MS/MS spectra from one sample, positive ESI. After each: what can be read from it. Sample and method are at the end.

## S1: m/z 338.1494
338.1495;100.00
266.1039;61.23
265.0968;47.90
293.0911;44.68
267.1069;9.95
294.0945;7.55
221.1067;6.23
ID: Zolpidem carboxylic acid, C19H19N3O3, [M+H]+, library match (level 2). SMILES Cc1ccc2nc(-c3ccc(C(=O)O)cc3)c(CC(=O)N(C)C)n2c1. tR 149 s.
Fragment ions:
- 338.1495 C19H20N3O3+ (precursor)
- 293.0911 C17H13N2O3+ (loss of C2H7N)
- 266.1039 C16H14N2O2+•
- 265.0968 C16H13N2O2+ (*Cc1c(-c2ccc(C(=O)O)cc2)nc2ccc(C)cn12)
- 221.1067 C15H13N2+

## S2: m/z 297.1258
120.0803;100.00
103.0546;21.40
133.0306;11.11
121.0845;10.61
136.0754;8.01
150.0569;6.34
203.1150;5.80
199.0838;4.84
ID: Likely formula C14H20N2O3S ([M+H]+, ion C14H21N2O3S+). (p = 0.98). tR 140 s.
Candidates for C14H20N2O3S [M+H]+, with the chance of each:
- H-Phe-Met-OH, CSCCC(NC(=O)C(N)Cc1ccccc1)C(=O)O, p=16%
- something else, p=84%
Fragment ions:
- 136.0754 C8H10NO+
- 133.0306 C5H9O2S+
- 120.0803 C8H10N+
- 103.0546 C8H7+

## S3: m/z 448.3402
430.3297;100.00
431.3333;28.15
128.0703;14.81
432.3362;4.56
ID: The ion is C27H46NO4+. (p = 1.00). tR 184 s.
Fragment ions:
- 430.3297 C27H44NO3+ (loss of H2O)
- 128.0703 C6H10NO2+

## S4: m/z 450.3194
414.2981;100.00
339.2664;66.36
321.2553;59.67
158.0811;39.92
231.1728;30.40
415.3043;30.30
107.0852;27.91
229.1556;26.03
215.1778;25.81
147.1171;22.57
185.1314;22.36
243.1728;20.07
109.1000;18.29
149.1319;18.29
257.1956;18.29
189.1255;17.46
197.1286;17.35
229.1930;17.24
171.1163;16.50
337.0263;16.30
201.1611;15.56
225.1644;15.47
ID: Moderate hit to glycodeoxycholic acid, CC(CCC(=O)NCC(=O)O)C1CCC2C3CCC4CC(O)CCC4(C)C3CC(O)C12C; C26H43NO5 as [M+H]+. The formula is firmer than the structure. tR 264 s.
Fragment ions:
- 414.2981 C26H40NO3+ (loss of 2 H2O)
- 339.2664 C24H35O+
- 321.2553 C24H33+
- 243.1728 C17H23O+
- 231.1728 C16H23O+
- 225.1644 C17H21+
- 215.1778 C16H23+
- 185.1314 C14H17+
- 158.0811 C7H12NO3+
- 149.1319 C11H17+
- 147.1171 C11H15+
- 109.1000 C8H13+
- 107.0852 C8H11+

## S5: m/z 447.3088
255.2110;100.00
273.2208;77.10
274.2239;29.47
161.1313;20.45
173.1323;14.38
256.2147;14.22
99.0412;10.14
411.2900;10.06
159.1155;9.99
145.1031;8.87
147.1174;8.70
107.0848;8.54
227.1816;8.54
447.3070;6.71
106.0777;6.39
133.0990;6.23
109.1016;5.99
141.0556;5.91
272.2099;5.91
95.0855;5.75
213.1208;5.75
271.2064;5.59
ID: Likely formula C27H42O5 ([M+H]+, ion C27H43O5+). (p = 0.93). tR 411 s.
Candidates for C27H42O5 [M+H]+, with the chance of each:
- CC1COC2(OC3CC4C5CCC6CC(O)CCC6(C)C5CCC4(C)C3C2C)C(O)C1=O, p=30%
- CC1C2C(CC3C4CCC5CC(O)CCC5(C)C4CCC32C)OC12CCC(C(=O)O)CO2 (in silico), p=4%
- something else, p=66%
Fragment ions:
- 447.3070 C27H43O5+ (precursor)
- 411.2900 C27H39O3+ (loss of 2 H2O)
- 273.2208 C19H29O+
- 271.2064 C19H27O+
- 255.2110 C19H27+
- 173.1323 C13H17+
- 161.1313 C12H17+
- 147.1174 C11H15+
- 109.1016 C8H13+
- 107.0848 C8H11+
- 95.0855 C7H11+

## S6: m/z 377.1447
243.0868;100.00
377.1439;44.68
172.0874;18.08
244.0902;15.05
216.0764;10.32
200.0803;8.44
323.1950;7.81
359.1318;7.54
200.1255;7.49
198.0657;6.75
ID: Formula C17H20N4O6, ion [M+H]+. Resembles Riboflavin (Cc1cc2nc3c(O)nc(=O)nc-3n(CC(O)C(O)C(O)CO)c2cc1C) but not peak for peak; possibly an isomer. tR 148 s.
Fragment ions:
- 377.1439 C17H21N4O6+ (precursor)
- 200.0803 C11H10N3O+
- 198.0657 C11H8N3O+
- 172.0874 C10H10N3+

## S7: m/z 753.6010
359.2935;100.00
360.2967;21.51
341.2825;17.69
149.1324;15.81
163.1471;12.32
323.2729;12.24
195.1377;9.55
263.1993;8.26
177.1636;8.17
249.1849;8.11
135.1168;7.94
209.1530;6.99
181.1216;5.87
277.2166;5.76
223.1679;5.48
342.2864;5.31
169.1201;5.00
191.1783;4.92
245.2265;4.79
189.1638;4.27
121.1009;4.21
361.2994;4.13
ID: The ion is C48H81O6+. (p = 1.00). tR 432 s.
Fragment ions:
- 359.2935 C24H39O2+
- 341.2825 C24H37O+
- 323.2729 C24H35+
- 277.2166 C18H29O2+
- 263.1993 C17H27O2+
- 249.1849 C16H25O2+
- 245.2265 C18H29+
- 223.1679 C14H23O2+
- 209.1530 C13H21O2+
- 195.1377 C12H19O2+
- 191.1783 C14H23+
- 189.1638 C14H21+
- 181.1216 C11H17O2+
- 177.1636 C13H21+
- 163.1471 C12H19+
- 149.1324 C11H17+
- 135.1168 C10H15+
- 121.1009 C9H13+

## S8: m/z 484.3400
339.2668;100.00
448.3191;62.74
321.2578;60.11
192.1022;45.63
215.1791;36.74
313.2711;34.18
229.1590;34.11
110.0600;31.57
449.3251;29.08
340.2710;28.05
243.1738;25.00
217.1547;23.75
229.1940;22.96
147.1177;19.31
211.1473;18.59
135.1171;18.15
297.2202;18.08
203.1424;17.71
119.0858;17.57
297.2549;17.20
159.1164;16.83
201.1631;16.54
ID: Likely formula C30H45NO4 ([M+H]+, ion C30H46NO4+). (p = 0.95). tR 400 s.
Candidates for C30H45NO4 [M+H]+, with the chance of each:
- CC(CCC(=O)Nc1ccccc1O)C1CCC2C3CCC4CC(O)CCC4(C)C3CC(O)C12C (in silico), p=13%
- something else, p=87%
Fragment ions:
- 448.3191 C30H42NO2+ (loss of 2 H2O)
- 339.2668 C24H35O+
- 321.2578 C24H33+
- 297.2202 C21H29O+
- 243.1738 C17H23O+
- 229.1940 C17H25+
- 229.1590 C16H21O+
- 215.1791 C16H23+
- 211.1473 C16H19+
- 203.1424 C14H19O+
- 201.1631 C15H21+
- 192.1022 C11H14NO2+
- 159.1164 C12H15+
- 135.1171 C10H15+
- 119.0858 C9H11+
- 110.0600 C6H8NO+

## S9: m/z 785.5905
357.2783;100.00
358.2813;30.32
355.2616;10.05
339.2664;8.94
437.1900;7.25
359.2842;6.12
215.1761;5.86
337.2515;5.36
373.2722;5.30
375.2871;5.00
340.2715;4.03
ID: The ion is C48H81O8+. Likely class: Steroids and steroid derivatives. (p = 1.00). tR 328 s.
Candidates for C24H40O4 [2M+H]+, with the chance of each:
- Deoxycholic acid, CC(CCC(=O)O)C1CCC2C3CCC4CC(O)CCC4(C)C3CC(O)C12C, p=30%
- ChenoDeoxyCholic acid, CC(CCC(=O)O)C1CCC2C3C(O)CC4CC(O)CCC4(C)C3CCC12C, p=13%
- Hyodeoxycholic acid, CC(CCC(=O)O)C1CCC2C3CC(O)C4CC(O)CCC4(C)C3CCC12C, p=5%
- CC(CCC(=O)O)C1CCC2C3CCC4CC(O)CCC4(C)C3C(O)CC12C, p=4%
- 1beta,3alpha-Dihydroxy-5beta-cholan-24-oic Acid, CC(CCC(=O)O)C1CCC2C3CCC4CC(O)CC(O)C4(C)C3CCC12C, p=3%
- something else, p=45%
Fragment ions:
- 375.2871 C24H39O3+
- 373.2722 C24H37O3+
- 357.2783 C24H37O2+
- 355.2616 C24H35O2+
- 339.2664 C24H35O+
- 337.2515 C24H33O+

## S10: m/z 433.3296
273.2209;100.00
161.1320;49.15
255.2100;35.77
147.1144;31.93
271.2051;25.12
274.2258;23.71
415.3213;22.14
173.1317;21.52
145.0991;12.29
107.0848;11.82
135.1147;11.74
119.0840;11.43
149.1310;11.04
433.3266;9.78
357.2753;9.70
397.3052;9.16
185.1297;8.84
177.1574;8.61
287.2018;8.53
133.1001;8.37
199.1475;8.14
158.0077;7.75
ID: The ion is C27H45O4+. (p = 0.99). tR 417 s.
Fragment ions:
- 433.3266 C27H45O4+ (precursor)
- 415.3213 C27H43O3+ (loss of H2O)
- 273.2209 C19H29O+
- 271.2051 C19H27O+
- 255.2100 C19H27+
- 199.1475 C15H19+
- 173.1317 C13H17+
- 161.1320 C12H17+
- 133.1001 C10H13+
- 107.0848 C8H11+

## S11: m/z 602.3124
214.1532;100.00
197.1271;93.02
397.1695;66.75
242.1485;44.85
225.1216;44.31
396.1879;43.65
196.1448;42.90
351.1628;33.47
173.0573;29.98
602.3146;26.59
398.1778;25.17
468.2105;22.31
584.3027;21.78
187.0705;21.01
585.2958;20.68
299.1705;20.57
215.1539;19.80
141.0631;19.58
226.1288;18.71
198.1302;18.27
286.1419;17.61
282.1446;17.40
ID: Likely formula C25H43N7O10 ([M+H]+, ion C25H44N7O10+). (p = 0.97). tR 145 s.
Fragment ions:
- 602.3146 C25H44N7O10+ (precursor)
- 584.3027 C25H42N7O9+ (loss of H2O)
- 242.1485 C11H20N3O3+
- 196.1448 C10H18N3O+
- 187.0705 C7H11N2O4+
- 173.0573 C7H5N6+

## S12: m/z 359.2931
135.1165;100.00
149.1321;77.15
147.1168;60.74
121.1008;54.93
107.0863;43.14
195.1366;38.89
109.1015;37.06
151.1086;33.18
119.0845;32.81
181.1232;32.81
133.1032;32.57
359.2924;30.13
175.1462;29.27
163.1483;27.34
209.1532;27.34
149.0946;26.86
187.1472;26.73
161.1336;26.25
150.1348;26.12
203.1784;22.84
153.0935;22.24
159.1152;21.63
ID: The ion is C24H39O2+. Likely class: Steroids and steroid derivatives. (p = 1.00). tR 448 s.
Fragment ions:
- 359.2924 C24H39O2+ (precursor)
- 209.1532 C13H21O2+
- 203.1784 C15H23+
- 195.1366 C12H19O2+
- 187.1472 C14H19+
- 163.1483 C12H19+
- 149.1321 C11H17+
- 147.1168 C11H15+
- 135.1165 C10H15+
- 121.1008 C9H13+
- 119.0845 C9H11+
- 109.1015 C8H13+

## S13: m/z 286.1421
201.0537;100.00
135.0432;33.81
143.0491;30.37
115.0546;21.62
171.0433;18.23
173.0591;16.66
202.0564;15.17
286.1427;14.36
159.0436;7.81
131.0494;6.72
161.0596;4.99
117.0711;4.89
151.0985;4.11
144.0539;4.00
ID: Tentative: Piperine (C17H19NO3, [M+H]+), O=C(C=CC=Cc1ccc2c(c1)OCO2)N1CCCCC1, or a close isomer. tR 280 s.
Fragment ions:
- 286.1427 C17H20NO3+ (precursor)
- 201.0537 C12H9O3+ (loss of C5H11N)
- 173.0591 C11H9O2+
- 171.0433 C11H7O2+
- 159.0436 C10H7O2+
- 143.0491 C10H7O+
- 135.0432 C8H7O2+
- 131.0494 C9H7O+
- 115.0546 C9H7+

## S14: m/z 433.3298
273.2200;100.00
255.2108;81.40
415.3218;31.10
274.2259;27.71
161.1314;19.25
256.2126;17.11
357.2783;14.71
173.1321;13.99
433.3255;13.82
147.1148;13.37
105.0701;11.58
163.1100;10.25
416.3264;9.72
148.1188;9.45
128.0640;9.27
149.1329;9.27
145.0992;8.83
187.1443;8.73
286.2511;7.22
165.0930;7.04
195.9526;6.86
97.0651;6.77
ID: Likely formula C27H44O4 ([M+H]+, ion C27H45O4+). (p = 0.92). tR 384 s.
Fragment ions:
- 433.3255 C27H45O4+ (precursor)
- 415.3218 C27H43O3+ (loss of H2O)
- 357.2783 C24H37O2+ (loss of C3H8O2)
- 273.2200 C19H29O+
- 255.2108 C19H27+
- 173.1321 C13H17+
- 161.1314 C12H17+
- 149.1329 C11H17+
- 105.0701 C8H9+
- 97.0651 C6H9O+

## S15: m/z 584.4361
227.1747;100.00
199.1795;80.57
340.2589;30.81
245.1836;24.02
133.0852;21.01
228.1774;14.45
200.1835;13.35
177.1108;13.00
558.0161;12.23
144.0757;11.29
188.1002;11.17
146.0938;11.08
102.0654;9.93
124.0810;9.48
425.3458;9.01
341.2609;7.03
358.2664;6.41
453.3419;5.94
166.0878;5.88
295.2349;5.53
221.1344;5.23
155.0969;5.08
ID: Likely formula C30H57N5O6 ([M+H]+, ion C30H58N5O6+). (p = 0.96). tR 192 s.
Candidates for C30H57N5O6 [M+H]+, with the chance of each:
- CC(C)CC(N)C(=O)NC(CC(C)C)C(=O)NC(CC(C)C)C(=O)NC(CC(C)C)C(=O)NC(CC(C)C)C(=O)O, p=33%
- CCC(C)C(NC(=O)C(CC(C)C)NC(=O)C(NC(=O)C(CC(C)C)NC(=O)C(N)CC(C)C)C(C)CC)C(=O)O, p=3%
- something else, p=64%
Fragment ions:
- 453.3419 C24H45N4O4+
- 425.3458 C23H45N4O3+
- 340.2589 C18H34N3O3+
- 295.2349 C12H31N4O4+
- 227.1747 C12H23N2O2+
- 199.1795 C11H23N2O+
- 144.0757 C5H10N3O2+
- 102.0654 C3H8N3O+

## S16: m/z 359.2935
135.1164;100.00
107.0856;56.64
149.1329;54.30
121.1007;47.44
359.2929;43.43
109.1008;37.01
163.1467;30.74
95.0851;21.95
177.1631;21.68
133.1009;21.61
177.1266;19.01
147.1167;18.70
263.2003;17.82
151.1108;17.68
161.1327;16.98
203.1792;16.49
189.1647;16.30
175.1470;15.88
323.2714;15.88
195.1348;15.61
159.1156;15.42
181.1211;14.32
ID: Lithocholic acid, C24H40O3, [M+H-H2O]+, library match (level 2). SMILES CC(CCC(=O)O)C1CCC2C3CCC4CC(O)CCC4(C)C3CCC12C. tR 419 s.
Fragment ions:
- 359.2929 C24H39O2+ (precursor)
- 323.2714 C24H35+ (loss of 2 H2O)
- 263.2003 C17H27O2+ (loss of C7H12)
- 203.1792 C15H23+
- 181.1211 C11H17O2+
- 177.1631 C13H21+
- 177.1266 C12H17O+
- 175.1470 C13H19+
- 161.1327 C12H17+
- 159.1156 C12H15+
- 151.1108 C10H15O+
- 149.1329 C11H17+
- 147.1167 C11H15+
- 135.1164 C10H15+
- 133.1009 C10H13+
- 121.1007 C9H13+
- 109.1008 C8H13+
- 107.0856 C8H11+
- 95.0851 C7H11+

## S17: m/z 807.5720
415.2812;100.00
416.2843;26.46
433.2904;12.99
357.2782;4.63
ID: The ion is C48H80NaO8+. Likely class: Steroids and steroid derivatives. (p = 1.00). tR 323 s.
Fragment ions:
- 357.2782 C24H37O2+

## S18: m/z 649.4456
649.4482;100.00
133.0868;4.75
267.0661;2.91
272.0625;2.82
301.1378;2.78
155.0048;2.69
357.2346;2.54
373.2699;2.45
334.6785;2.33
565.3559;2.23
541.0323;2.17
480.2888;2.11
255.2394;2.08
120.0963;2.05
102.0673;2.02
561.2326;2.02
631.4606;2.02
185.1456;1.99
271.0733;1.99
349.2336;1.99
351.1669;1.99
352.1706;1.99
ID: Unknown. tR 444 s.

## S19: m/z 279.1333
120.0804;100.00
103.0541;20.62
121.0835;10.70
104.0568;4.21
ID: Likely formula C14H18N2O4 ([M+H]+, ion C14H19N2O4+). (p = 0.93). tR 148 s.
Candidates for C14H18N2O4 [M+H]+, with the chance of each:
- 2-(2-acetamidopropanoylamino)-3-phenylpropanoic acid, CC(=O)NC(C)C(=O)NC(Cc1ccccc1)C(=O)O, p=7%
- NC(Cc1ccccc1)C(=O)N1CC(O)CC1C(=O)O, p=5%
- 2-[[(2S)-2-acetamido-3-phenylpropanoyl]amino]propanoic acid, CC(=O)NC(Cc1ccccc1)C(=O)NC(C)C(=O)O, p=3%
- something else, p=85%
Fragment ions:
- 120.0804 C8H10N+
- 103.0541 C8H7+

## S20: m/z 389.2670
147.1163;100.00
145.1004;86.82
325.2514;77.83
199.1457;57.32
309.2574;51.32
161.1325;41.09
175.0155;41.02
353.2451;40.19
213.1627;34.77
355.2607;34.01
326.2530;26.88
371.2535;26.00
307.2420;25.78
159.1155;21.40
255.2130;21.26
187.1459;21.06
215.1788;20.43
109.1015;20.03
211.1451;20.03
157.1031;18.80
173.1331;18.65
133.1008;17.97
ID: The ion is C24H37O4+. (p = 1.00). tR 301 s.
Fragment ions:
- 353.2451 C24H33O2+ (loss of 2 H2O)
- 325.2514 C23H33O+ (loss of CH2O2 + H2O)
- 309.2574 C23H33+ (loss of CH4O4)
- 307.2420 C23H31+ (loss of CH6O4)
- 215.1788 C16H23+
- 213.1627 C16H21+
- 173.1331 C13H17+
- 161.1325 C12H17+
- 147.1163 C11H15+
- 145.1004 C11H13+
- 133.1008 C10H13+
- 109.1015 C8H13+

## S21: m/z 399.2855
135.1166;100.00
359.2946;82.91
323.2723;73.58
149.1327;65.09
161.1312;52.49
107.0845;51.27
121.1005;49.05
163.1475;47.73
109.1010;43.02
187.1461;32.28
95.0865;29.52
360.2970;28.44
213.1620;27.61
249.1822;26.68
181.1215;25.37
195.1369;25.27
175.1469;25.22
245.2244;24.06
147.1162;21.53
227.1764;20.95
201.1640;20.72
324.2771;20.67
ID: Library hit: Lithocholic acid; C24H40O3; [M+Na]+; CC(CCC(=O)O)C1CCC2C3CCC4CC(O)CCC4(C)C3CCC12C. tR 433 s.
Fragment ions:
- 359.2946 C24H39O2+ (loss of HNaO)
- 323.2723 C24H35+ (loss of H5NaO3)
- 249.1822 C14H26NaO2+
- 201.1640 C15H21+
- 195.1369 C12H19O2+
- 181.1215 C11H17O2+
- 175.1469 C13H19+
- 163.1475 C12H19+
- 161.1312 C12H17+
- 149.1327 C11H17+
- 147.1162 C11H15+
- 135.1166 C10H15+
- 121.1005 C9H13+
- 109.1010 C8H13+
- 107.0845 C8H11+

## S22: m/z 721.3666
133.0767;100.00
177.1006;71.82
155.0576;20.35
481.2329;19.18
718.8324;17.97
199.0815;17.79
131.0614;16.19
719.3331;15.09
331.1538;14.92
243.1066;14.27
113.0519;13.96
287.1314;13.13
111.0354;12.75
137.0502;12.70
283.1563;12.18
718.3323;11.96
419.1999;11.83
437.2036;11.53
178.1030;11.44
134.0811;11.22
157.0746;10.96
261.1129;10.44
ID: No confident match or formula. tR 173 s.

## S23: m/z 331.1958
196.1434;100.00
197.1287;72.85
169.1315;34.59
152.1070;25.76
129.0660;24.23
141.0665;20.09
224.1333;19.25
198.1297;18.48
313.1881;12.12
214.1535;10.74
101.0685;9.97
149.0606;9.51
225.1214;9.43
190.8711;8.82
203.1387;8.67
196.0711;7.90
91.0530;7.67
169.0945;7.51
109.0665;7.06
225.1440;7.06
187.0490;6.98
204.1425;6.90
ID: Likely formula C14H26N4O5 ([M+H]+, ion C14H27N4O5+). (p = 0.91). tR 39 s.
Candidates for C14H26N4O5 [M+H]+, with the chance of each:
- Gln-Leu-Ala, CC(C)CC(NC(=O)C(N)CCC(N)=O)C(=O)NC(C)C(=O)O, p=45%
- Gln-Ile-Ala, CCC(C)C(NC(=O)C(N)CCC(N)=O)C(=O)NC(C)C(=O)O, p=11%
- something else, p=44%
Fragment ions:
- 313.1881 C14H25N4O4+ (loss of H2O)
- 225.1440 C8H21N2O5+
- 214.1535 C10H20N3O2+
- 203.1387 C9H19N2O3+
- 197.1287 C10H17N2O2+
- 196.1434 C10H18N3O+
- 152.1070 C9H14NO+
- 141.0665 C6H9N2O2+
- 129.0660 C5H9N2O2+

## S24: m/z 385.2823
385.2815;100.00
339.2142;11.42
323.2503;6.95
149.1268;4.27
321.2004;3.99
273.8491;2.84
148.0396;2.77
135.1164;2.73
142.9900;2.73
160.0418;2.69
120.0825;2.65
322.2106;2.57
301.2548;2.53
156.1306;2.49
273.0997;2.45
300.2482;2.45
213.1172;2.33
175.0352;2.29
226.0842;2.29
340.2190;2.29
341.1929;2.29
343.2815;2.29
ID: Not annotated. tR 458 s.

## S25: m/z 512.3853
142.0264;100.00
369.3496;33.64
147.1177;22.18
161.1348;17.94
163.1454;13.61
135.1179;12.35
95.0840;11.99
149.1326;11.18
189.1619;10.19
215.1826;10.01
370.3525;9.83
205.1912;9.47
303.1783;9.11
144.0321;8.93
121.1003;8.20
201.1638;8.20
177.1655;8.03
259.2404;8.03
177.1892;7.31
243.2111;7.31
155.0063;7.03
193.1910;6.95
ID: The ion is C29H55NO4P+. Likely class: Steroids and steroid derivatives. (p = 0.93). tR 529 s.
Fragment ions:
- 369.3496 C27H45+
- 259.2404 C19H31+
- 243.2111 C18H27+
- 201.1638 C15H21+
- 149.1326 C11H17+
- 121.1003 C9H13+

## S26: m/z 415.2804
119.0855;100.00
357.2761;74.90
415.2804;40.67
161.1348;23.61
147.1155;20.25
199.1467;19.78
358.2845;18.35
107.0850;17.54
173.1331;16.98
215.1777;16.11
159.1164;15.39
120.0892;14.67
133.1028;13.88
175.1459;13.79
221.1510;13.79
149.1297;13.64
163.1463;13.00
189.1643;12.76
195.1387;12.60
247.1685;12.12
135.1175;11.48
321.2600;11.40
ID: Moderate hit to ChenoDeoxyCholic acid, C12CC(O)CCC1(C)C1CCC3(C)C(C(C)CCC(=O)O)CCC3C1C(O)C2; C24H40O4 as [M+Na]+. The formula is firmer than the structure. tR 286 s.
Fragment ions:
- 415.2804 C24H40NaO4+ (precursor)
- 247.1685 C16H23O2+
- 221.1510 C12H22NaO2+
- 199.1467 C15H19+
- 195.1387 C12H19O2+
- 189.1643 C14H21+
- 173.1331 C13H17+
- 159.1164 C12H15+
- 135.1175 C10H15+
- 119.0855 C9H11+
- 107.0850 C8H11+

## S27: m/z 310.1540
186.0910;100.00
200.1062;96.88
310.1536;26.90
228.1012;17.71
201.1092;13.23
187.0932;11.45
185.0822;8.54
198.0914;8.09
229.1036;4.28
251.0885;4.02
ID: Likely formula C18H19N3O2 ([M+H]+, ion C18H20N3O2+). (p = 0.92). tR 146 s.
Candidates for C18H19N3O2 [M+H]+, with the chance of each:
- Cc1nccn1CC1CCc2c(c3cccc(O)c3n2C)C1=O, p=27%
- Cc1nccn1CC1CCc2c(c3ccc(O)cc3n2C)C1=O, p=13%
- Cc1nccn1CC1CCc2c(c3cc(O)ccc3n2C)C1=O, p=10%
- something else, p=50%
Fragment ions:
- 310.1536 C18H20N3O2+ (precursor)
- 228.1012 C14H14NO2+ (loss of C4H6N2)
- 200.1062 C13H14NO+
- 198.0914 C13H12NO+
- 186.0910 C12H12NO+

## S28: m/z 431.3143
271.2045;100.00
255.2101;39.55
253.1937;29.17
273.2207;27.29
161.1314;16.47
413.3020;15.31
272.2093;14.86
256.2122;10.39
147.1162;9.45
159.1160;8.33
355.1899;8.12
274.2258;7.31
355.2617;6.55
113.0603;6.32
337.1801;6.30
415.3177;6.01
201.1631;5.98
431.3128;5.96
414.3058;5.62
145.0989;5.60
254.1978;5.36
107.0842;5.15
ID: The ion is C27H43O4+. (p = 1.00). tR 450 s.
Fragment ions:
- 431.3128 C27H43O4+ (precursor)
- 413.3020 C27H41O3+ (loss of H2O)
- 355.2617 C24H35O2+ (loss of C3H8O2)
- 273.2207 C19H29O+
- 271.2045 C19H27O+
- 255.2101 C19H27+
- 253.1937 C19H25+
- 201.1631 C15H21+
- 161.1314 C12H17+
- 159.1160 C12H15+
- 147.1162 C11H15+
- 113.0603 C6H9O2+

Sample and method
Source: Homo sapiens
Mass spectrometer: maXis
Preparation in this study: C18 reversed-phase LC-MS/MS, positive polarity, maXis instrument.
Method: C18 LC-MS/MS, positive mode, maXis
Material: stool
Clinical group: inflammatory bowel disease
Title: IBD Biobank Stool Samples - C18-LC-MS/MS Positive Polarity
